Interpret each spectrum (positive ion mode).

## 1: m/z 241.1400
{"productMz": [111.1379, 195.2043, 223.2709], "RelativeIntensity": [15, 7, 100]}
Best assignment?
Unknown. RT = 311 s

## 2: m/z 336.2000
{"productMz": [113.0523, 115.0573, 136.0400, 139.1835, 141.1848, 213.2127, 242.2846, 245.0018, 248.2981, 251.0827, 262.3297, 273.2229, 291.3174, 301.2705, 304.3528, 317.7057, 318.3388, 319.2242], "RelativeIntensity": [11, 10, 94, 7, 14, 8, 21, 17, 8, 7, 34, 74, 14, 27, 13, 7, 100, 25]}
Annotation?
Unknown. RT = 313 s

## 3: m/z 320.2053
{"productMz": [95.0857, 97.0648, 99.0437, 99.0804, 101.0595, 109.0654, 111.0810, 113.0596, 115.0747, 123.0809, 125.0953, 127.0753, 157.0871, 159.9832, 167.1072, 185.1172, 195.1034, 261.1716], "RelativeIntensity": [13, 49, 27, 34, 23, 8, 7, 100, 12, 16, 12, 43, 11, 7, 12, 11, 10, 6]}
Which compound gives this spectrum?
Ion C15H30NO6+, likely [M+NH4]+ of C15H26O6; structure open. (p = 0.94). RT = 320 s.
Peaks:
  261.1716 = C13H25O5+ (loss of C2H5NO)
  185.1172 = C10H17O3+ (loss of C5H13NO3)
  167.1072 = C10H15O2+ (loss of C5H15NO4)
  157.0871 = C8H13O3+ (loss of C7H17NO3)
  127.0753 = C7H11O2+ (loss of C8H19NO4)
  125.0953 = C8H13O+ (loss of C7H17NO5)
  123.0809 = C8H11O+ (loss of C7H19NO5)
  115.0747 = C6H11O2+
  113.0596 = C6H9O2+
  111.0810 = C7H11O+
  109.0654 = C7H9O+
  101.0595 = C5H9O2+
  99.0804 = C6H11O+
  99.0437 = C5H7O2+
  97.0648 = C6H9O+
  95.0857 = C7H11+
Ranked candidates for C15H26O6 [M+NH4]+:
  CC1(C)OCC(C2OC(C)(C)OC2C2COC(C)(C)O2)O1, p=0.12
  something else, p=0.88

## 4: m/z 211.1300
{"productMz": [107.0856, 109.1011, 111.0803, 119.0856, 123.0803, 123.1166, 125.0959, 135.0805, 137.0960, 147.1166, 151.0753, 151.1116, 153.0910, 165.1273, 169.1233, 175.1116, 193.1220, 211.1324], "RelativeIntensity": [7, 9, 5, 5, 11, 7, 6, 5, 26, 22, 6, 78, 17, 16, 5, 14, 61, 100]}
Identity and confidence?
Ion formula C12H19O3+; adduct and structure open. (p = 0.92). RT = 321 s.
Peaks:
  211.1324 = precursor
  193.1220 = C12H17O2+ (loss of H2O)
  175.1116 = C12H15O+ (loss of 2 H2O)
  169.1233 = C10H17O2+ (loss of C2H2O)
  165.1273 = C11H17O+ (loss of CH2O2)
  153.0910 = C9H13O2+ (loss of C3H6O)
  151.1116 = C10H15O+ (loss of C2H4O2)
  151.0753 = C9H11O2+ (loss of C3H8O)
  147.1166 = C11H15+ (loss of CH2O2 + H2O)
  137.0960 = C9H13O+ (loss of C3H6O2)
  135.0805 = C9H11O+ (loss of C3H8O2)
  125.0959 = C8H13O+ (loss of C4H6O2)
  123.1166 = C9H15+ (loss of C3H4O3)
  123.0803 = C8H11O+ (loss of C4H8O2)
  119.0856 = C9H11+ (loss of C3H8O3)
  111.0803 = C7H11O+ (loss of C5H8O2)
  109.1011 = C8H13+ (loss of C4H6O3)
  107.0856 = C8H11+ (loss of C4H8O3)

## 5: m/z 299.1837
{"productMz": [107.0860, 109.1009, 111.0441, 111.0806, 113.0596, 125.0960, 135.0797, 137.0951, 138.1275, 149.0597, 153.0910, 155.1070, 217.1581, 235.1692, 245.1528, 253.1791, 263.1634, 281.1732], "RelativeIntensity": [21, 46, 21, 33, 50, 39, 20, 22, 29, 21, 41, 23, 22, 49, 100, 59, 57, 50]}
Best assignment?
Tentative composition C16H27O5+. (p = 0.78). RT = 324 s.
Peaks:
  281.1732 = C16H25O4+ (loss of H2O)
  263.1634 = C16H23O3+ (loss of 2 H2O)
  253.1791 = C15H25O3+ (loss of CH2O2)
  245.1528 = C16H21O2+ (loss of 3 H2O)
  235.1692 = C15H23O2+ (loss of CH2O2 + H2O)
  217.1581 = C15H21O+ (loss of CH6O4)
  155.1070 = C9H15O2+ (loss of C7H12O3)
  153.0910 = C9H13O2+ (loss of C7H14O3)
  149.0597 = C9H9O2+ (loss of C7H18O3)
  137.0951 = C9H13O+ (loss of C7H14O4)
  135.0797 = C9H11O+ (loss of C7H16O4)
  125.0960 = C8H13O+ (loss of C8H14O4)
  113.0596 = C6H9O2+ (loss of C10H18O3)
  111.0806 = C7H11O+ (loss of C9H16O4)
  111.0441 = C6H7O2+ (loss of C10H20O3)
  109.1009 = C8H13+ (loss of C8H14O5)
  107.0860 = C8H11+ (loss of C8H16O5)

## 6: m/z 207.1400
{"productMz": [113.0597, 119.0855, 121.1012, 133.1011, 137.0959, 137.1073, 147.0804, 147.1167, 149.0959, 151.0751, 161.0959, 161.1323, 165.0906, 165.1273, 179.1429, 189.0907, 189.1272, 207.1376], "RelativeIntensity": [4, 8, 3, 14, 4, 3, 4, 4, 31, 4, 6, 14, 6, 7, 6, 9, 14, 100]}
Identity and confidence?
Ion formula C13H19O2+; adduct and structure open. (p = 0.92). RT = 337 s.
Peaks:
  207.1376 = precursor
  189.1272 = C13H17O+ (loss of H2O)
  179.1429 = C12H19O+ (loss of CO)
  165.1273 = C11H17O+ (loss of C2H2O)
  165.0906 = C10H13O2+ (loss of C3H6)
  161.1323 = C12H17+ (loss of CH2O2)
  161.0959 = C11H13O+ (loss of C2H6O)
  151.0751 = C9H11O2+ (loss of C4H8)
  149.0959 = C10H13O+ (loss of C3H6O)
  147.1167 = C11H15+ (loss of C2H4O2)
  147.0804 = C10H11O+ (loss of C3H8O)
  137.0959 = C9H13O+ (loss of C4H6O)
  133.1011 = C10H13+ (loss of C3H6O2)
  121.1012 = C9H13+ (loss of C4H6O2)
  119.0855 = C9H11+ (loss of C4H8O2)
  113.0597 = C6H9O2+ (loss of C7H10)

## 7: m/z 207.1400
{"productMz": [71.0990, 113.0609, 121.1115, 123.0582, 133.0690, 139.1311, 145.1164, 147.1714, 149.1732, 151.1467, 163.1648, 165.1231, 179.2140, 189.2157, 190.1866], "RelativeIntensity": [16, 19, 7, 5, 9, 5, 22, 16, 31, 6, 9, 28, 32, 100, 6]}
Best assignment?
Unknown. RT = 338 s

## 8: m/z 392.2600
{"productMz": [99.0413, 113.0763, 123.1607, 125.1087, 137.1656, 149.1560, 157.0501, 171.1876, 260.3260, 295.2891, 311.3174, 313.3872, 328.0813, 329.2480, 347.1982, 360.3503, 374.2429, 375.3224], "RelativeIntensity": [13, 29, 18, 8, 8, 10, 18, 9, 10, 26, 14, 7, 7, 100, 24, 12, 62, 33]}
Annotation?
Unknown. RT = 347 s

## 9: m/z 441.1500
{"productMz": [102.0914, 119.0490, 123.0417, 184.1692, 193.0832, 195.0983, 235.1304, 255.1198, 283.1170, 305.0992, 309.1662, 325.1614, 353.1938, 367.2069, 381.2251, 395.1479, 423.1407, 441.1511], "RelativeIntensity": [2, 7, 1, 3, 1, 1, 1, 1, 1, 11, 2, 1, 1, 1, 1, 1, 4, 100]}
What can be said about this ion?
Ion C22H26NaO8+, likely [M+Na]+ of C22H26O8; structure open. Likely class: Benzene and substituted derivatives. (p = 0.92). RT = 349 s.
Peaks:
  441.1511 = precursor
  423.1407 = C22H24NaO7+ (loss of H2O)
  395.1479 = C21H24NaO6+ (loss of CH2O2)
  305.0992 = C14H18NaO6+ (loss of C8H8O2)
  255.1198 = C11H20NaO5+ (loss of C11H6O3)
  235.1304 = C12H20NaO3+
  195.0983 = C9H16NaO3+
  193.0832 = C9H14NaO3+
  123.0417 = C5H8NaO2+
  119.0490 = C8H7O+
Ranked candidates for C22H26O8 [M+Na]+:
  Cc1ccc(C(=O)OCC(O)C(O)C(O)C(O)COC(=O)c2ccc(C)cc2)cc1 (in silico), p=0.13
  O=C(Cc1ccccc1)OCC(O)C(O)C(O)C(O)COC(=O)Cc1ccccc1, p=0.03
  something else, p=0.84

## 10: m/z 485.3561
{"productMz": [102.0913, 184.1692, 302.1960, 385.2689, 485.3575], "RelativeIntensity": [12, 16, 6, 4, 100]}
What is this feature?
Ion C26H49N2O6+, likely [M+H]+ of C26H48N2O6; structure open. Likely class: Piperidines. (p = 0.99). RT = 350 s.
Peaks:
  485.3575 = precursor
  385.2689 = C20H37N2O5+ (loss of C6H12O)
  302.1960 = C15H28NO5+ (loss of C11H21NO)
  184.1692 = C11H22NO+
  102.0913 = C5H12NO+
Ranked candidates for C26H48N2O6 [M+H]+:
  CC1(C)CC(OC(=O)CCC(=O)OC2CC(C)(C)N(CCO)C(C)(C)C2)CC(C)(C)N1CCO, p=0.49
  CCON1C(C)(C)CC(OC(=O)CCC(=O)OC2CC(C)(C)N(OCC)C(C)(C)C2)CC1(C)C, p=0.05
  something else, p=0.46

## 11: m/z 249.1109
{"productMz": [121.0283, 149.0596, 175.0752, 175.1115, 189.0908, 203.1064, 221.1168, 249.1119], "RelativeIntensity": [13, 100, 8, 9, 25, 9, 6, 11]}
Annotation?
Ion formula C14H17O4+; adduct and structure open. (p = 1.00). RT = 355 s.
Peaks:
  249.1119 = precursor
  221.1168 = C13H17O3+ (loss of CO)
  203.1064 = C13H15O2+ (loss of CH2O2)
  189.0908 = C12H13O2+ (loss of C2H4O2)
  175.1115 = C12H15O+ (loss of C2H2O3)
  175.0752 = C11H11O2+ (loss of C3H6O2)
  149.0596 = C9H9O2+ (loss of C5H8O2)
  121.0283 = C7H5O2+ (loss of C7H12O2)

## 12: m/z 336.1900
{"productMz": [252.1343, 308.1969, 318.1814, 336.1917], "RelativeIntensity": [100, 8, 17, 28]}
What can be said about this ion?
Formula only (level 4): C17H25N3O4, [M+H]+. RT = 390 s.
Peaks:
  336.1917 = precursor
  318.1814 = C17H24N3O3+ (loss of H2O)
  308.1969 = C16H26N3O3+ (loss of CO)
  252.1343 = C12H18N3O3+ (loss of C5H8O)

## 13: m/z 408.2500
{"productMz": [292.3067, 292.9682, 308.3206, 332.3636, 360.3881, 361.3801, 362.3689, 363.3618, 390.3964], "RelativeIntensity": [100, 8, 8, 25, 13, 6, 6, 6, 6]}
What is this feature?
No confident match or formula. RT = 410 s

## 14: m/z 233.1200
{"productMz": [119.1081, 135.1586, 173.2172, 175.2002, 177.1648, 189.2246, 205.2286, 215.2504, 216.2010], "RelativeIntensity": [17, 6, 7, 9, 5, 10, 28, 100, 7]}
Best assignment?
No annotation. RT = 431 s

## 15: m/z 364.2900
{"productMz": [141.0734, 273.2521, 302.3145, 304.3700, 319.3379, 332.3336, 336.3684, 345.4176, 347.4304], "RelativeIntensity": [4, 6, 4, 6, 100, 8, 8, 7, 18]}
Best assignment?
Not annotated. RT = 436 s

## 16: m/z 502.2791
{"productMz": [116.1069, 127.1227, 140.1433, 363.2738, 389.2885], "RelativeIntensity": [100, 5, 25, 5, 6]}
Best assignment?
Not annotated. RT = 463 s

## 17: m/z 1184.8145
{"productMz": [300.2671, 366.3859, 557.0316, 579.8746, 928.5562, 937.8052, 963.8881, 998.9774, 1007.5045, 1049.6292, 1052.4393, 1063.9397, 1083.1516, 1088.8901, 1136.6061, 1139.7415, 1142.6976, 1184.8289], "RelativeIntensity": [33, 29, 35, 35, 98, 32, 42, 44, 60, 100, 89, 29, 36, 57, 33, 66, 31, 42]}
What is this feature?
No annotation. RT = 482 s

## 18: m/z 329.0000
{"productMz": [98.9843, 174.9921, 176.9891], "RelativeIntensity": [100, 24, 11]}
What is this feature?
Ion C10H14KN2O4S2+, likely [M+K]+ of C10H14N2O4S2; structure open. Likely class: Benzene and substituted derivatives. (p = 1.00). RT = 503 s.
Peaks:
  176.9891 = C6H6KN2S+ (loss of C4H8O4S)
  174.9921 = C5H5NO4S+•
  98.9843 = C2H4KO2+

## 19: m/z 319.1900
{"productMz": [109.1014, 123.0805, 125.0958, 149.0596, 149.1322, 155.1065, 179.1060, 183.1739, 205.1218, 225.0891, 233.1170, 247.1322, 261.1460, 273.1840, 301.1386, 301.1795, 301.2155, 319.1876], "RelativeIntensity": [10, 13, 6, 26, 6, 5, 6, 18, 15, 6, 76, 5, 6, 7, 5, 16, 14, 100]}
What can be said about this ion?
Ion formula C19H27O4+; adduct and structure open. (p = 1.00). RT = 508 s.
Peaks:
  319.1876 = precursor
  301.1795 = C19H25O3+ (loss of H2O)
  273.1840 = C18H25O2+ (loss of CH2O2)
  247.1322 = C15H19O3+ (loss of C4H8O)
  233.1170 = C14H17O3+ (loss of C5H10O)
  205.1218 = C13H17O2+ (loss of C6H10O2)
  183.1739 = C12H23O+ (loss of C7H4O3)
  179.1060 = C11H15O2+ (loss of C8H12O2)
  155.1065 = C9H15O2+ (loss of C10H12O2)
  149.1322 = C11H17+ (loss of C8H10O4)
  149.0596 = C9H9O2+ (loss of C10H18O2)
  125.0958 = C8H13O+ (loss of C11H14O3)
  123.0805 = C8H11O+ (loss of C11H16O3)
  109.1014 = C8H13+

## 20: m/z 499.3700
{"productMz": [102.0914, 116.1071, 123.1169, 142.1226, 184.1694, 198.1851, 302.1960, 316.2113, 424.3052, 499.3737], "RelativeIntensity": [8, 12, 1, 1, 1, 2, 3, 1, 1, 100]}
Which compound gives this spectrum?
Ion C27H51N2O6+, likely [M+H]+ of C27H50N2O6; structure open. (p = 0.96). RT = 520 s.
Peaks:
  499.3737 = precursor
  424.3052 = C24H42NO5+ (loss of C3H9NO)
  316.2113 = C16H30NO5+ (loss of C11H21NO)
  302.1960 = C15H28NO5+ (loss of C12H23NO)
  198.1851 = C12H24NO+
  184.1694 = C11H22NO+
  142.1226 = C8H16NO+
  123.1169 = C9H15+
  116.1071 = C6H14NO+
  102.0914 = C5H12NO+

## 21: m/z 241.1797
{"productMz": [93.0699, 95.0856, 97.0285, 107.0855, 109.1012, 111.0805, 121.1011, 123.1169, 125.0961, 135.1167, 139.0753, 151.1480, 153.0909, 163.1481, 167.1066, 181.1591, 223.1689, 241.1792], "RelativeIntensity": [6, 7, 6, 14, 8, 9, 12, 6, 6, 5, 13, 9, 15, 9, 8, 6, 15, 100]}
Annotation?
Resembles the [M+H-H2O]+ spectrum of 3-hydroxylauric acid (CCCCCCCCCC(O)CC(=O)O, m/z 199.1693); the precursor differs by +C2H2O. (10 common, 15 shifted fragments) That gives C14H25O3+. The link is tentative. RT = 543 s.
Peaks:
  241.1792 = precursor
  223.1689 = C14H23O2+ (loss of H2O)
  181.1591 = C12H21O+ (loss of C2H4O2)
  167.1066 = C10H15O2+ (loss of C4H10O)
  163.1481 = C12H19+ (loss of C2H6O3)
  153.0909 = C9H13O2+ (loss of C5H12O)
  139.0753 = C8H11O2+ (loss of C6H14O)
  135.1167 = C10H15+ (loss of C4H10O3)
  125.0961 = C8H13O+ (loss of C6H12O2)
  123.1169 = C9H15+ (loss of C5H10O3)
  121.1011 = C9H13+ (loss of C5H12O3)
  111.0805 = C7H11O+ (loss of C7H14O2)
  109.1012 = C8H13+ (loss of C6H12O3)
  107.0855 = C8H11+ (loss of C6H14O3)
  95.0856 = C7H11+ (loss of C7H14O3)
  93.0699 = C7H9+ (loss of C7H16O3)

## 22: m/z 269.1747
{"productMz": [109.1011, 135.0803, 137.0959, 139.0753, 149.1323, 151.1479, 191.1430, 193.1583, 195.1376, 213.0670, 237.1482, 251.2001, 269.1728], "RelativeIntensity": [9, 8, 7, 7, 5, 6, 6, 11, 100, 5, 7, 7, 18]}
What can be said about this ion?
Ion C15H25O4+, likely [M+H]+ of C15H24O4; structure open. (p = 0.90). RT = 546 s.
Peaks:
  269.1728 = precursor
  237.1482 = C14H21O3+ (loss of CH4O)
  195.1376 = C12H19O2+ (loss of C3H6O2)
  193.1583 = C13H21O+ (loss of C2H4O3)
  191.1430 = C13H19O+ (loss of C2H6O3)
  151.1479 = C11H19+ (loss of C4H6O4)
  149.1323 = C11H17+ (loss of C4H8O4)
  139.0753 = C8H11O2+ (loss of C7H14O2)
  137.0959 = C9H13O+ (loss of C6H12O3)
  135.0803 = C9H11O+ (loss of C6H14O3)
  109.1011 = C8H13+ (loss of C7H12O4)

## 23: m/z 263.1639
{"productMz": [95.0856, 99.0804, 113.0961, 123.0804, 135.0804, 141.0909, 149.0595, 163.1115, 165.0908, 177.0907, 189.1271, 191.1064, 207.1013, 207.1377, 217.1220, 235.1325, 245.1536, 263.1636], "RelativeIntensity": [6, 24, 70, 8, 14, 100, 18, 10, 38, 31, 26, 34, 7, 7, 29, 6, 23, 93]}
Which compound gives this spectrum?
Ion formula C16H23O3+; adduct and structure open. (p = 0.98). RT = 561 s.
Peaks:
  263.1636 = precursor
  245.1536 = C16H21O2+ (loss of H2O)
  235.1325 = C14H19O3+ (loss of C2H4)
  217.1220 = C14H17O2+ (loss of C2H6O)
  207.1377 = C13H19O2+ (loss of C3H4O)
  207.1013 = C12H15O3+ (loss of C4H8)
  191.1064 = C12H15O2+ (loss of C4H8O)
  189.1271 = C13H17O+ (loss of C3H6O2)
  177.0907 = C11H13O2+ (loss of C5H10O)
  165.0908 = C10H13O2+ (loss of C6H10O)
  163.1115 = C11H15O+ (loss of C5H8O2)
  149.0595 = C9H9O2+ (loss of C7H14O)
  141.0909 = C8H13O2+ (loss of C8H10O)
  135.0804 = C9H11O+ (loss of C7H12O2)
  123.0804 = C8H11O+ (loss of C8H12O2)
  113.0961 = C7H13O+ (loss of C9H10O2)
  99.0804 = C6H11O+ (loss of C10H12O2)
  95.0856 = C7H11+ (loss of C9H12O3)

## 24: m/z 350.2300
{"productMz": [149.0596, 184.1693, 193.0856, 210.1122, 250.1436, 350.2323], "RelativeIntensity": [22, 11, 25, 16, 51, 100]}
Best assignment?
Ion C20H32NO4+, likely [M+H]+ of C20H31NO4; structure open. (p = 0.75). RT = 578 s.
Peaks:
  350.2323 = precursor
  250.1436 = C14H20NO3+ (loss of C6H12O)
  210.1122 = C11H16NO3+ (loss of C9H16O)
  193.0856 = C11H13O3+ (loss of C9H19NO)
  184.1693 = C11H22NO+ (loss of C9H10O3)
  149.0596 = C9H9O2+
Ranked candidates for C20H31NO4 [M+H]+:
  CC(=O)c1ccc(OCC(O)CN2C(C)(C)CC(O)CC2(C)C)cc1, p=0.15
  CC(=O)c1ccccc1OCC(O)CN1C(C)(C)CC(O)CC1(C)C, p=0.05
  something else, p=0.80

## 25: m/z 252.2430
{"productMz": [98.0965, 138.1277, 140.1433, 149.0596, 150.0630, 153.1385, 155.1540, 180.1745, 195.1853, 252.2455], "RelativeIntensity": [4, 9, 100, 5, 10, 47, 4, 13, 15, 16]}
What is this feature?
Ion C15H30N3+, likely [M+H]+ of C15H29N3; structure open. (p = 0.97). RT = 620 s.
Peaks:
  252.2455 = precursor
  195.1853 = C12H23N2+ (loss of C3H7N)
  180.1745 = C12H22N+ (loss of C3H8N2)
  155.1540 = C9H19N2+ (loss of C6H11N)
  153.1385 = C9H17N2+ (loss of C6H13N)
  140.1433 = C9H18N+ (loss of C6H12N2)
  138.1277 = C9H16N+ (loss of C6H14N2)
  98.0965 = C6H12N+ (loss of C9H18N2)

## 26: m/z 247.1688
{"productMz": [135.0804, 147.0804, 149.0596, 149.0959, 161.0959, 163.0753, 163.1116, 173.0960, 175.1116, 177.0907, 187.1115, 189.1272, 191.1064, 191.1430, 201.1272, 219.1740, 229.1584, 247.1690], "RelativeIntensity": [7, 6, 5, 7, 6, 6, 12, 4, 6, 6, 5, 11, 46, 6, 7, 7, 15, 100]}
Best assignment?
Ion C16H23O2+, likely [M+H]+ of C16H22O2; structure open. (p = 0.74). RT = 625 s.
Peaks:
  247.1690 = precursor
  229.1584 = C16H21O+ (loss of H2O)
  219.1740 = C15H23O+ (loss of CO)
  201.1272 = C14H17O+ (loss of C2H6O)
  191.1430 = C13H19O+ (loss of C3H4O)
  191.1064 = C12H15O2+ (loss of C4H8)
  189.1272 = C13H17O+ (loss of C3H6O)
  187.1115 = C13H15O+ (loss of C3H8O)
  177.0907 = C11H13O2+ (loss of C5H10)
  175.1116 = C12H15O+ (loss of C4H8O)
  173.0960 = C12H13O+ (loss of C4H10O)
  163.1116 = C11H15O+ (loss of C5H8O)
  163.0753 = C10H11O2+ (loss of C6H12)
  161.0959 = C11H13O+ (loss of C5H10O)
  149.0959 = C10H13O+ (loss of C6H10O)
  149.0596 = C9H9O2+ (loss of C7H14)
  147.0804 = C10H11O+ (loss of C6H12O)
  135.0804 = C9H11O+ (loss of C7H12O)

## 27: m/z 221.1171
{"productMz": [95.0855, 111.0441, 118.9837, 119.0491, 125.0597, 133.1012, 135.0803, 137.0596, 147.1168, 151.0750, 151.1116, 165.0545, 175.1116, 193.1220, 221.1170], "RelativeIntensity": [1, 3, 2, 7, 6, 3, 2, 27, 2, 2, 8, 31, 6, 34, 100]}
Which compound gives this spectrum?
Ion formula C13H17O3+; adduct and structure open. (p = 1.00). RT = 644 s.
Peaks:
  221.1170 = precursor
  193.1220 = C12H17O2+ (loss of CO)
  175.1116 = C12H15O+ (loss of CH2O2)
  165.0545 = C9H9O3+ (loss of C4H8)
  151.1116 = C10H15O+ (loss of C3H2O2)
  151.0750 = C9H11O2+ (loss of C4H6O)
  147.1168 = C11H15+ (loss of C2H2O3)
  137.0596 = C8H9O2+ (loss of C5H8O)
  135.0803 = C9H11O+ (loss of C4H6O2)
  133.1012 = C10H13+ (loss of C3H4O3)
  125.0597 = C7H9O2+ (loss of C6H8O)
  119.0491 = C8H7O+ (loss of C5H10O2)
  111.0441 = C6H7O2+ (loss of C7H10O)
  95.0855 = C7H11+ (loss of C6H6O3)

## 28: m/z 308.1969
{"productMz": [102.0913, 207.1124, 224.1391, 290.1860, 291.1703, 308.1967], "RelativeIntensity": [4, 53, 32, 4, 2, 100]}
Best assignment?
Tentative composition C16H26N3O3+. (p = 0.79). RT = 650 s.
Peaks:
  308.1967 = precursor
  291.1703 = C16H23N2O3+ (loss of NH3)
  290.1860 = C16H24N3O2+ (loss of H2O)
  224.1391 = C11H18N3O2+ (loss of C5H8O)
  207.1124 = C11H15N2O2+ (loss of C5H11NO)
  102.0913 = C5H12NO+

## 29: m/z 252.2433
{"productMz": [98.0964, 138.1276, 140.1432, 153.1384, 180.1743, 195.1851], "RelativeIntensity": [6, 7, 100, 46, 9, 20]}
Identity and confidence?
Ion C15H30N3+, likely [M+H]+ of C15H29N3; structure open. (p = 0.98). RT = 687 s.
Peaks:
  195.1851 = C12H23N2+ (loss of C3H7N)
  180.1743 = C12H22N+ (loss of C3H8N2)
  153.1384 = C9H17N2+ (loss of C6H13N)
  140.1432 = C9H18N+ (loss of C6H12N2)
  138.1276 = C9H16N+ (loss of C6H14N2)
  98.0964 = C6H12N+ (loss of C9H18N2)

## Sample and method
Source: Homo sapiens
Acquired on: LTQ Orbitrap Velos
Treatment: mock infection
Method: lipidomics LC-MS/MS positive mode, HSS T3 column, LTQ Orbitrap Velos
Time: 48 h
Material: primary human airway epithelial cells
Dataset: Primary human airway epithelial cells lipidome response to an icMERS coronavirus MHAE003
